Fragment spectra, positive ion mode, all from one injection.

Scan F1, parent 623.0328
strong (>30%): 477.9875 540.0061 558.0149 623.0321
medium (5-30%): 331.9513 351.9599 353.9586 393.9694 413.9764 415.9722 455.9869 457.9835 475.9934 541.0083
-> No annotation. Observed at 6.0 min.

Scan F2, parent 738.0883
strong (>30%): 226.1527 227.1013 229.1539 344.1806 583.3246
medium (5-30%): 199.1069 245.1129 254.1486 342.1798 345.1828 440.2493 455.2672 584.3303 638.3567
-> No confident match or formula. Observed at 6.1 min.

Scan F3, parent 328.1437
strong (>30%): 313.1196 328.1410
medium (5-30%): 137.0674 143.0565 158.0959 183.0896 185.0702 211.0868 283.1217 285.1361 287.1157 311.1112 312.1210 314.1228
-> Fragments: 285.1361 C20H17N2+, 211.0868 C13H11N2O+, 183.0896 C12H11N2+. Likely formula C21H17N3O ([M+H]+, ion C21H18N3O+). Estimated probability 0.92. Observed at 6.3 min.
Candidates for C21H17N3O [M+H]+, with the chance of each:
  CC1(c2c[nH]c3ccccc23)C=C(O)C(c2c[nH]c3ccccc23)=N1 (in silico) 0.08
  CC1N=C(c2c[nH]c3ccccc23)C=C1c1c(O)[nH]c2ccccc12 (in silico) 0.04
  CC1(c2c[nH]c3ccccc23)CC(c2c[nH]c3ccccc23)=NC1=O (in silico) 0.04
  none of these 0.84

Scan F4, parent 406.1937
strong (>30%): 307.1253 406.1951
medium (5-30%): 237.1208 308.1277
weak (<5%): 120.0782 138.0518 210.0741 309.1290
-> Likely formula C18H29N3O6 ([M+Na]+, ion C18H29N3NaO6+). Estimated probability 0.99. Observed at 6.4 min.

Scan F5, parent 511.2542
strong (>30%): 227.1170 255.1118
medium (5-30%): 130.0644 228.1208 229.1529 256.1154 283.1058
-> Fragment formulas: 255.1118 C15H15N2O2+, 227.1170 C14H15N2O+. Likely formula C27H34N4O6 ([M+H]+, ion C27H35N4O6+). Estimated probability 0.95. Observed at 6.5 min.

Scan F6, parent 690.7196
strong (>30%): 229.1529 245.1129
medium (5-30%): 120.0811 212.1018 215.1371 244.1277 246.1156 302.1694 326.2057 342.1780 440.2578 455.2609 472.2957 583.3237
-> Not annotated. Observed at 6.5 min.

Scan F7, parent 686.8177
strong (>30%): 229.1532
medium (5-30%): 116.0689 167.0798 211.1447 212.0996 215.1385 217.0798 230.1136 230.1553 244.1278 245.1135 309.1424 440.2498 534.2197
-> No confident match or formula. Observed at 6.5 min.

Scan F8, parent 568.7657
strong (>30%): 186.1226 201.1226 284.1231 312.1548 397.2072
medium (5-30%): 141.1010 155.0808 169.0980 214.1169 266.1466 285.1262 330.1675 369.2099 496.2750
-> Not annotated. Observed at 6.6 min.

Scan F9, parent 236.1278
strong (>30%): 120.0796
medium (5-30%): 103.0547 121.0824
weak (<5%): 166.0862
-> Assigned ions: 166.0862 C9H12NO2+, 120.0796 C8H10N+, 103.0547 C8H7+. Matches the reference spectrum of Phe-C4:0. Formula C13H17NO3, ion [M+H]+, structure c1(CC(NC(=O)CCC)C(=O)O)ccccc1. Observed at 6.7 min.

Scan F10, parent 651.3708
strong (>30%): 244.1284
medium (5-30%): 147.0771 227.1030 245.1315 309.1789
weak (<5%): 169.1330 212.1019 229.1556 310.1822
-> Fragment formulas: 244.1284 C10H18N3O4+, 227.1030 C11H11N6+. Ion formula C31H51N6O9+; adduct and structure open. Estimated probability 0.95. Observed at 6.9 min.

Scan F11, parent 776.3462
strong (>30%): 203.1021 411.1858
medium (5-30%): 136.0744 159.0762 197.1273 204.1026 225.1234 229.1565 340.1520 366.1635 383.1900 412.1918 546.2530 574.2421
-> Main product ions: 229.1565 C16H21O+, 225.1234 C11H17N2O3+, 197.1273 C10H17N2O2+, 159.0762 C6H11N2O3+, 136.0744 C8H10NO+. Likely formula C35H49N7O13 ([M+H]+, ion C35H50N7O13+). Class: Polypeptides. Estimated probability 0.93. Observed at 7.0 min.
Candidates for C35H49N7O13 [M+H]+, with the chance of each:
  CC(C)CC(NC(=O)C1CCC(=O)N1)C(=O)NC(CC(=O)O)C(=O)NC(C)C(=O)NC(Cc1ccc(O)cc1)C(=O)N1CCCC1C(=O)NC(CO)C(=O)O (in silico) 0.10
  none of these 0.90

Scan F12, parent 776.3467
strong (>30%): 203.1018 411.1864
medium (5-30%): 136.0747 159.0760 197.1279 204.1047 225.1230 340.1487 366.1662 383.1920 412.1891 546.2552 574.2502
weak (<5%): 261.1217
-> Peaks explained: 159.0760 C6H11N2O3+, 136.0747 C8H10NO+. Likely formula C35H49N7O13 ([M+H]+, ion C35H50N7O13+). Class: Polypeptides. Estimated probability 0.95. Observed at 7.0 min.
Candidates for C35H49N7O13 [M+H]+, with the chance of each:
  CC(C)CC(NC(=O)C1CCC(=O)N1)C(=O)NC(CC(=O)O)C(=O)NC(C)C(=O)NC(Cc1ccc(O)cc1)C(=O)N1CCCC1C(=O)NC(CO)C(=O)O (in silico) 0.10
  none of these 0.90

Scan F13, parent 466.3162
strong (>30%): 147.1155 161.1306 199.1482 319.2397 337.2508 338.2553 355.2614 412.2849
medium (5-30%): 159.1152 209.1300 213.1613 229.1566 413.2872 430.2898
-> Main product ions: 412.2849 C26H38NO3+, 355.2614 C24H35O2+, 337.2508 C24H33O+, 319.2397 C24H31+, 199.1482 C15H19+, 161.1306 C12H17+. glycohyocholic acid, C26H43NO6, [M+H]+, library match (level 2). SMILES CC(CCC(=O)NCC(=O)O)C1CCC2C3C(O)C(O)C4CC(O)CCC4(C)C3CCC12C. (Lipids and lipid-like molecules / Steroids and steroid derivatives). Observed at 7.1 min.

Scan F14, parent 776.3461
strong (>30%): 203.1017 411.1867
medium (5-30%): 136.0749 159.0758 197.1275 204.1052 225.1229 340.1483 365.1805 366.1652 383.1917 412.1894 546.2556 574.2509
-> Peaks explained: 225.1229 C11H17N2O3+, 197.1275 C10H17N2O2+, 159.0758 C6H11N2O3+, 136.0749 C8H10NO+. Likely formula C35H49N7O13 ([M+H]+, ion C35H50N7O13+). Class: Polypeptides. Estimated probability 0.95. Observed at 7.1 min.
Candidates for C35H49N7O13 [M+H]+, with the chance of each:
  CC(C)CC(NC(=O)C1CCC(=O)N1)C(=O)NC(CC(=O)O)C(=O)NC(C)C(=O)NC(Cc1ccc(O)cc1)C(=O)N1CCCC1C(=O)NC(CO)C(=O)O (in silico) 0.10
  none of these 0.90

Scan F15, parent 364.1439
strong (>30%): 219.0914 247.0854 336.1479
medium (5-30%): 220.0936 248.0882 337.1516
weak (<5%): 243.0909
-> Fragment formulas: 336.1479 C23H18N3+, 247.0854 C16H11N2O+, 219.0914 C15H11N2+. Likely formula C24H17N3O ([M+H]+, ion C24H18N3O+). Class: Indoles and derivatives. Estimated probability 0.99. Observed at 7.4 min.
Candidates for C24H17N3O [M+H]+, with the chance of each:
  Trisindoline, O=C1Nc2ccccc2C1(c1c[nH]c2ccccc12)c1c[nH]c2ccccc12 0.30
  3,3-bis(1H-indol-2-yl)-1H-indol-2-one, O=C1Nc2ccccc2C1(c1cc2ccccc2[nH]1)c1cc2ccccc2[nH]1 0.10
  O=C1Nc2ccccc2C1(c1cc2ccccc2[nH]1)c1c[nH]c2ccccc12 (in silico) 0.03
  none of these 0.57

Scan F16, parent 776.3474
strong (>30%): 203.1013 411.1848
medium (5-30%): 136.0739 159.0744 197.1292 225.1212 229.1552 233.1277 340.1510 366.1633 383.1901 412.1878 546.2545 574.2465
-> Likely formula C35H49N7O13 ([M+H]+, ion C35H50N7O13+). Class: Polypeptides. Estimated probability 0.92. Observed at 7.7 min.
Candidates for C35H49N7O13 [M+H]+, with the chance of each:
  CC(C)CC(NC(=O)C1CCC(=O)N1)C(=O)NC(CC(=O)O)C(=O)NC(C)C(=O)NC(Cc1ccc(O)cc1)C(=O)N1CCCC1C(=O)NC(CO)C(=O)O (in silico) 0.10
  none of these 0.90

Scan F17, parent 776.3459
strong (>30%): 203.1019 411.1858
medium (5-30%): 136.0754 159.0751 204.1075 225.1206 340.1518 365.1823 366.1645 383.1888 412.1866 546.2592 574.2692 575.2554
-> Assigned ions: 574.2692 C24H40N5O11+, 159.0751 C6H11N2O3+, 136.0754 C8H10NO+. Likely formula C35H49N7O13 ([M+H]+, ion C35H50N7O13+). Class: Polypeptides. Estimated probability 0.92. Observed at 7.7 min.
Candidates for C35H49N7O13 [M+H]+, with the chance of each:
  CC(C)CC(NC(=O)C1CCC(=O)N1)C(=O)NC(CC(=O)O)C(=O)NC(C)C(=O)NC(Cc1ccc(O)cc1)C(=O)N1CCCC1C(=O)NC(CO)C(=O)O (in silico) 0.10
  none of these 0.90

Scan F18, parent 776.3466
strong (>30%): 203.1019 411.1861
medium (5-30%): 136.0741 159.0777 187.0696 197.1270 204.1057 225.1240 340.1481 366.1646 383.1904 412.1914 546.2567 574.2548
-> Main product ions: 197.1270 C10H17N2O2+, 187.0696 C7H11N2O4+. Likely formula C35H49N7O13 ([M+H]+, ion C35H50N7O13+). Class: Polypeptides. Estimated probability 0.94. Observed at 7.8 min.
Candidates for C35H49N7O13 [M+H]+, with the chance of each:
  CC(C)CC(NC(=O)C1CCC(=O)N1)C(=O)NC(CC(=O)O)C(=O)NC(C)C(=O)NC(Cc1ccc(O)cc1)C(=O)N1CCCC1C(=O)NC(CO)C(=O)O (in silico) 0.10
  none of these 0.90

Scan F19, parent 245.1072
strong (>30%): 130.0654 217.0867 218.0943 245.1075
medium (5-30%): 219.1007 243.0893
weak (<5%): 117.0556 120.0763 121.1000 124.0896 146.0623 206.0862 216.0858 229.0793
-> Assigned ions: 218.0943 C16H12N+, 130.0654 C9H8N+. Likely formula C17H12N2 ([M+H]+, ion C17H13N2+). Estimated probability 0.76. Observed at 7.8 min.

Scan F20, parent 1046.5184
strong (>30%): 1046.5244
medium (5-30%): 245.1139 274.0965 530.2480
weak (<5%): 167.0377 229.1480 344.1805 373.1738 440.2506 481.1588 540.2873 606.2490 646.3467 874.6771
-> No annotation. Observed at 7.8 min.

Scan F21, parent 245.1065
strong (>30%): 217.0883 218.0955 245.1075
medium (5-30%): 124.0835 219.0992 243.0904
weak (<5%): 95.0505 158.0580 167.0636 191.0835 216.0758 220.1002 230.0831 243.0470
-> Assigned ions: 218.0955 C16H12N+, 191.0835 C15H11+. Likely formula C17H12N2 ([M+H]+, ion C17H13N2+). Estimated probability 0.98. Observed at 8.0 min.

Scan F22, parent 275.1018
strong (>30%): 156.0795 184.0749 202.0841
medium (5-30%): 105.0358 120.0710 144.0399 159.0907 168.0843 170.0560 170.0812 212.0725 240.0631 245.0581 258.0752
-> Fragment formulas: 202.0841 C12H12NO2+, 184.0749 C12H10NO+, 156.0795 C11H10N+. Level 4: C14H14N2O4 | [M+H]+. Observed at 8.3 min.

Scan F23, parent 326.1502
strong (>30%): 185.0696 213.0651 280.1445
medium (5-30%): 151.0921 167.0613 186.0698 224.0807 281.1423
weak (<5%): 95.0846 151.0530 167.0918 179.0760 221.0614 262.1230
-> Fragment formulas: 280.1445 C17H18N3O+, 224.0807 C13H10N3O+, 213.0651 C12H9N2O2+, 185.0696 C11H9N2O+. Likely formula C18H19N3O3 ([M+H]+, ion C18H20N3O3+). Estimated probability 0.96. Observed at 8.8 min.
Candidates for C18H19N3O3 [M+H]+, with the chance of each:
  CC(C)CC(NC(=O)c1cc2c(cn1)[nH]c1ccccc12)C(=O)O 0.51
  CCC(C)C(NC(=O)c1cc2c(cn1)[nH]c1ccccc12)C(=O)O 0.07
  none of these 0.42

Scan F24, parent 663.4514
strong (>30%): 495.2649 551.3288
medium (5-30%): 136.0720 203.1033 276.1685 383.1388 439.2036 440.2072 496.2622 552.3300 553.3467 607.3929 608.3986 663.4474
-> Main product ions: 551.3288 C34H48O4P+, 495.2649 C30H40O4P+, 439.2036 C26H32O4P+, 383.1388 C22H24O4P+. [M+H]+ of C42H63O4P. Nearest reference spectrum Tris(2,4-di-tert-butylphenyl)phosphate, CC(C)(C)c1ccc(OP(=O)(Oc2ccc(C(C)(C)C)cc2C(C)(C)C)Oc2ccc(C(C)(C)C)cc2C(C)(C)C)c(C(C)(C)C)c1; the fit is partial, so an isomer is as likely. (Organic phosphoric acids and derivatives). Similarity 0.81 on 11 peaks. Observed at 10.1 min.

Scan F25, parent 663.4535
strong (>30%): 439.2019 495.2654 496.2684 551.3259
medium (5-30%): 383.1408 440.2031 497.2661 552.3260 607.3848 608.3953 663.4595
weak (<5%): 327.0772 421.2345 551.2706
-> Peaks explained: 551.3259 C34H48O4P+, 495.2654 C30H40O4P+. Level 2: Tris(2,4-di-tert-butylphenyl)phosphate | C42H63O4P | [M+H]+ | O=P(Oc1ccc(C(C)(C)C)cc1C(C)(C)C)(Oc1ccc(C(C)(C)C)cc1C(C)(C)C)Oc1ccc(C(C)(C)C)cc1C(C)(C)C. Class: Organic phosphoric acids and derivatives. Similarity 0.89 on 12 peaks. Observed at 10.1 min.

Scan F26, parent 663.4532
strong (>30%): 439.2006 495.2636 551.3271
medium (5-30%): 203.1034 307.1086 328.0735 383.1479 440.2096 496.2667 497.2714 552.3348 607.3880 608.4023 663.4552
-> The precursor loses C4H8 (butene) to 607.3880. C42H63O4P, seen as [M+H]+. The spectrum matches Tris(2,4-di-tert-butylphenyl)phosphate, CC(C)(C)c1ccc(OP(=O)(Oc2ccc(C(C)(C)C)cc2C(C)(C)C)Oc2ccc(C(C)(C)C)cc2C(C)(C)C)c(C(C)(C)C)c1 (MSI level 2). Belongs to Organic phosphoric acids and derivatives. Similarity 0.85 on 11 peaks. Observed at 10.2 min.

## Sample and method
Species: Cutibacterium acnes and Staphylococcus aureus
Mass spectrometer: maXis
Sample metadata: setting: anaerobic culture; strain: KPA171202 and JE2; method: C18 reversed phase, ESI positive, maXis Q-TOF; medium: BHI liquid medium; treatment: coculture; material: culture supernatant XAD16 extract
Study: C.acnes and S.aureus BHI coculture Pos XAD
